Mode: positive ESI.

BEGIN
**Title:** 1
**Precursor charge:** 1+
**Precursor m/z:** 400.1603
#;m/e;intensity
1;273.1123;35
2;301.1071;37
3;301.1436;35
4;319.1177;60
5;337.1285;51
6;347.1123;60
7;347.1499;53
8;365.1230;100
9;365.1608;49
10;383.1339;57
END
Likely formula C18H22O9 ([M+NH4]+, ion C18H26NO9+). (p = 0.99). tR 4.2 min.
Annotated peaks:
273.1123 C16H17O4+
301.1071 C17H17O5+ loss of CH9NO4
319.1177 C17H19O6+ loss of CH7NO3
337.1285 C17H21O7+ loss of CH5NO2
347.1123 C18H19O7+ loss of 2 H2O + NH3
365.1230 C18H21O8+ loss of H2O + NH3
383.1339 C18H23O9+ loss of NH3

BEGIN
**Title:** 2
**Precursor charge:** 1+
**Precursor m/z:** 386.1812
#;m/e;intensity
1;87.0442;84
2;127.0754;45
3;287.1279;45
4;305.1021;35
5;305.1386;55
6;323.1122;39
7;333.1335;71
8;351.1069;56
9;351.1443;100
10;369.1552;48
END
Likely formula C18H24O8 ([M+NH4]+, ion C18H28NO8+). (p = 0.99). tR 4.2 min.
Annotated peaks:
87.0442 C4H7O2+
127.0754 C7H11O2+
287.1279 C17H19O4+ loss of CH9NO4
305.1021 C16H17O6+ loss of C2H11NO2
305.1386 C17H21O5+ loss of CH7NO3
323.1122 C16H19O7+ loss of C2H9NO
333.1335 C18H21O6+ loss of 2 H2O + NH3
351.1443 C18H23O7+ loss of H2O + NH3
369.1552 C18H25O8+ loss of NH3

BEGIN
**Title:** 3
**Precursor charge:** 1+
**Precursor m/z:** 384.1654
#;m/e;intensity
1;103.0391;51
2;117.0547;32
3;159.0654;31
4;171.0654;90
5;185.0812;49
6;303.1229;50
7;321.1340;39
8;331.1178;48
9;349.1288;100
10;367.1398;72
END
Ion formula C18H26NO8+; adduct and structure open. (p = 1.00). tR 4.2 min.
Annotated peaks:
103.0391 C4H7O3+
117.0547 C5H9O3+
159.0654 C7H11O4+
171.0654 C8H11O4+
185.0812 C9H13O4+
303.1229 C17H19O5+ loss of CH7NO3
321.1340 C17H21O6+ loss of CH5NO2
331.1178 C18H19O6+ loss of 2 H2O + NH3
349.1288 C18H21O7+ loss of H2O + NH3
367.1398 C18H23O8+ loss of NH3

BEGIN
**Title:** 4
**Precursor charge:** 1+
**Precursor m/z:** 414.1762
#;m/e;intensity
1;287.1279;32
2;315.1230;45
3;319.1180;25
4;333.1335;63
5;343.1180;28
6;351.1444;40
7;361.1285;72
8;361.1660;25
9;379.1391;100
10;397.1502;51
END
Likely formula C19H24O9 ([M+NH4]+, ion C19H28NO9+). (p = 0.98). tR 4.2 min.
Annotated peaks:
287.1279 C17H19O4+
315.1230 C18H19O5+ loss of CH9NO4
319.1180 C17H19O6+ loss of C2H9NO3
333.1335 C18H21O6+ loss of CH7NO3
343.1180 C19H19O6+ loss of H9NO3
351.1444 C18H23O7+ loss of CH5NO2
361.1285 C19H21O7+ loss of 2 H2O + NH3
379.1391 C19H23O8+ loss of H2O + NH3
397.1502 C19H25O9+ loss of NH3

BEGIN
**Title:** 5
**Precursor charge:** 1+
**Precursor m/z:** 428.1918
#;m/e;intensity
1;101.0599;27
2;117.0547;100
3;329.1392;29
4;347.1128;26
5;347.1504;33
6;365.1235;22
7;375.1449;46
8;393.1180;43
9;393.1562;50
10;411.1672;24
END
Likely formula C20H26O9 ([M+NH4]+, ion C20H30NO9+). (p = 0.97). tR 4.2 min.
Annotated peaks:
101.0599 C5H9O2+
117.0547 C5H9O3+
329.1392 C19H21O5+ loss of CH9NO4
347.1128 C18H19O7+ loss of C2H11NO2
365.1235 C18H21O8+ loss of C2H9NO
375.1449 C20H23O7+ loss of 2 H2O + NH3

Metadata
Source given for the study: Ocean Environmental Samples
Instrument: Q Exactive
Study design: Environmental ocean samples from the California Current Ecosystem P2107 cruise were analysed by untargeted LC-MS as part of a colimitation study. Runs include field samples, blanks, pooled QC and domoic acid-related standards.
Method: Q Exactive
Project: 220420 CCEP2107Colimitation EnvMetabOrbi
